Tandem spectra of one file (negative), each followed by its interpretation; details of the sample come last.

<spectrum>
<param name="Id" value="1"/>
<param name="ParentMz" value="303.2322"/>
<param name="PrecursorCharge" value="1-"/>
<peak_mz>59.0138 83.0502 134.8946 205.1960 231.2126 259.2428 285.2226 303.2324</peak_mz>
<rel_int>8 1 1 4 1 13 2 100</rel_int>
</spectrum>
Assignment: C20H32O2, seen as [M-H]-: FA 20:4. Double-bond position and branching are not determined. Belongs to fatty acid. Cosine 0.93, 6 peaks. RT = 401 s CE 30.
Peak formulas, by exact mass: 303.2324 precursor; 285.2226 C20H29O- loss of H2O; 259.2428 C19H31- loss of CO2; 205.1960 C15H25- loss of C5H6O2; 83.0502 C5H7O-; 59.0138 C2H3O2-

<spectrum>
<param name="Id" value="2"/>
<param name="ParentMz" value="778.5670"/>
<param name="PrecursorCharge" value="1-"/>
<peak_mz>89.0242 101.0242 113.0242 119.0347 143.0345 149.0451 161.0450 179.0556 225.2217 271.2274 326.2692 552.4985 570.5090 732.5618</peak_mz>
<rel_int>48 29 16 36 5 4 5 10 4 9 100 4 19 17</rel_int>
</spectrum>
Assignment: Composition C41H80NO12-; not identified further. (p = 0.98). RT = 408 s CE 30.
Peak formulas, by exact mass: 732.5618 C40H78NO10- loss of CH2O2; 570.5090 C34H68NO5-; 552.4985 C34H66NO4-; 326.2692 C19H36NO3-; 271.2274 C16H31O3-; 179.0556 C6H11O6-; 161.0450 C6H9O5-; 143.0345 C6H7O4-; 119.0347 C4H7O4-; 113.0242 C5H5O3-; 101.0242 C4H5O3-; 89.0242 C3H5O3-

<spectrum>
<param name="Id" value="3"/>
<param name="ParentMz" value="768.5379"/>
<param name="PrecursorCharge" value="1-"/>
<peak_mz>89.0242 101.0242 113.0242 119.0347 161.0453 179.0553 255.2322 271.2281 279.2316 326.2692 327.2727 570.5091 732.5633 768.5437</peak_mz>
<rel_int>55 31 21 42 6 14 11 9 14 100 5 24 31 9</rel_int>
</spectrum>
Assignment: Likely formula C40H79NO10 ([M+Cl]-, ion C40H79ClNO10-). (p = 0.92). RT = 405 s CE 30.
Peak formulas, by exact mass: 768.5437 precursor; 732.5633 C40H78NO10- loss of HCl; 570.5091 C34H68NO5-; 326.2692 C19H36NO3-; 279.2316 C18H31O2-; 271.2281 C16H31O3-; 255.2322 C16H31O2-; 179.0553 C6H11O6-; 161.0453 C6H9O5-; 119.0347 C4H7O4-; 113.0242 C5H5O3-; 101.0242 C4H5O3-; 89.0242 C3H5O3-

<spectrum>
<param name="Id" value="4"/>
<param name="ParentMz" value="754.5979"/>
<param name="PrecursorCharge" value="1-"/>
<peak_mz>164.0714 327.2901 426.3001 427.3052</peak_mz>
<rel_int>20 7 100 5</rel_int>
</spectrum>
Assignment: The ion is best explained as C47H80NO6-. RT = 402 s CE 30.
Peak formulas, by exact mass: 426.3001 C27H40NO3-; 327.2901 C20H39O3-; 164.0714 C9H10NO2-

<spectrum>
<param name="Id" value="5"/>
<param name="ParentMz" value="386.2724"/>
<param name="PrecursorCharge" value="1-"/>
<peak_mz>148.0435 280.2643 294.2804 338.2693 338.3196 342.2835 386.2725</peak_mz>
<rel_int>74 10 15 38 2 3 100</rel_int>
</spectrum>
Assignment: [M-H]- of C21H41NO3S: Met-C16:0, CCCCCCCCCCCCCCCC(=O)NC(CCSC)C(=O)O, or an isomer much like it. Likely class: Carboxylic acids and derivatives. (p = 0.94). RT = 405 s CE 30.
Ranked candidates for C21H41NO3S [M-H]-: Met-C16:0, CCCCCCCCCCCCCCCC(=O)NC(CCSC)C(=O)O: 0.94; something else: 0.06
Peak formulas, by exact mass: 386.2725 precursor; 342.2835 C20H40NOS- loss of CO2; 338.2693 C20H36NO3- loss of CH4S; 294.2804 C19H36NO- loss of C2H4O2S; 280.2643 C18H34NO-; 148.0435 C5H10NO2S-

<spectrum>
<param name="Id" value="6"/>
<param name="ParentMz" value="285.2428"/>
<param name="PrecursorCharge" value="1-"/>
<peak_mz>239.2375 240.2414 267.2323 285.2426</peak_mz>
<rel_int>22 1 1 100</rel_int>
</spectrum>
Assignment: Composition C17H33O3-; not identified further. Likely class: Fatty Acyls. (p = 1.00). RT = 408 s CE 30.
Peak formulas, by exact mass: 285.2426 precursor; 267.2323 C17H31O2- loss of H2O; 239.2375 C16H31O- loss of CH2O2

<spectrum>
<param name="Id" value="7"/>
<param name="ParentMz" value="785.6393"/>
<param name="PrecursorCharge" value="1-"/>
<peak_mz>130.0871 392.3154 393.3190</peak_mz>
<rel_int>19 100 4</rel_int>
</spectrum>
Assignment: Composition C48H85N2O6-; not identified further. Likely class: Carboxylic acids and derivatives. Another ion of the same compound would help confirm this. (p = 0.98). RT = 403 s CE 30.
Peak formulas, by exact mass: 392.3154 C24H42NO3-; 130.0871 C6H12NO2-

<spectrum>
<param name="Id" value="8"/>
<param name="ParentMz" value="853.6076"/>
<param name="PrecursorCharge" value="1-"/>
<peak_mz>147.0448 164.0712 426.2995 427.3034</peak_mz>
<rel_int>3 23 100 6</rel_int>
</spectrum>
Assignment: Composition C54H81N2O6-; not identified further. Likely class: Carboxylic acids and derivatives. (p = 0.91). RT = 399 s CE 30.
Peak formulas, by exact mass: 426.2995 C27H40NO3-; 164.0712 C9H10NO2-

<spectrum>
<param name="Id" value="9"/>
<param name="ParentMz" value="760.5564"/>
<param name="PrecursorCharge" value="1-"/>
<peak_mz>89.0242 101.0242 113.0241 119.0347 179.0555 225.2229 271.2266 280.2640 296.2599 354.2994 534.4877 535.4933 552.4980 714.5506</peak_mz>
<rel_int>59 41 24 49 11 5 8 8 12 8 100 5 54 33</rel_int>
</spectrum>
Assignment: Composition C41H78NO11-; not identified further. Likely class: Sphingolipids. (p = 0.99). RT = 400 s CE 30.
Peak formulas, by exact mass: 714.5506 C40H76NO9- loss of CH2O2; 552.4980 C34H66NO4-; 534.4877 C34H64NO3-; 280.2640 C18H34NO-; 271.2266 C16H31O3-; 225.2229 C15H29O-; 179.0555 C6H11O6-; 119.0347 C4H7O4-; 113.0241 C5H5O3-; 101.0242 C4H5O3-; 89.0242 C3H5O3-

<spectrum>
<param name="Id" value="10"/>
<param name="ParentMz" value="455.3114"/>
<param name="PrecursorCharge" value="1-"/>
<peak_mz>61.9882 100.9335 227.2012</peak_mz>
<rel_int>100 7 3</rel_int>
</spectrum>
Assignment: Precursor ion composition C24H43N2O6-; no structure assigned. RT = 403 s CE 30.

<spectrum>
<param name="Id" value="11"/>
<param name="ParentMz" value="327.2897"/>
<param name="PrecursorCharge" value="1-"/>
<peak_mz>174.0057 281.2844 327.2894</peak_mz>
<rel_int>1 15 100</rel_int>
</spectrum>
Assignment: Composition C20H39O3-; not identified further. (p = 1.00). RT = 402 s CE 30.
Peak formulas, by exact mass: 327.2894 precursor; 281.2844 C19H37O- loss of CH2O2

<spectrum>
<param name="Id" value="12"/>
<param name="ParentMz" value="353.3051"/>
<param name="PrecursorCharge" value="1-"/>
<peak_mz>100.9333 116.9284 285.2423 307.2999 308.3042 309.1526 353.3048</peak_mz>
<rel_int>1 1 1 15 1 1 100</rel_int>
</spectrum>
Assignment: Composition C22H41O3-; not identified further. Likely class: Fatty Acyls. (p = 0.99). RT = 408 s CE 30.
Peak formulas, by exact mass: 353.3048 precursor; 307.2999 C21H39O- loss of CH2O2; 285.2423 C17H33O3- loss of C5H8

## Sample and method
Organism or sample type: Mus musculus
Mass spectrometer: Thermo Orbitrap Exploris 120
This injection: dose: 0 mg/kg; material: ileal contents; extract: 80% methanol-water; time: 8 weeks; treatment: saline control (gavage); strain: C57BL/6J
Data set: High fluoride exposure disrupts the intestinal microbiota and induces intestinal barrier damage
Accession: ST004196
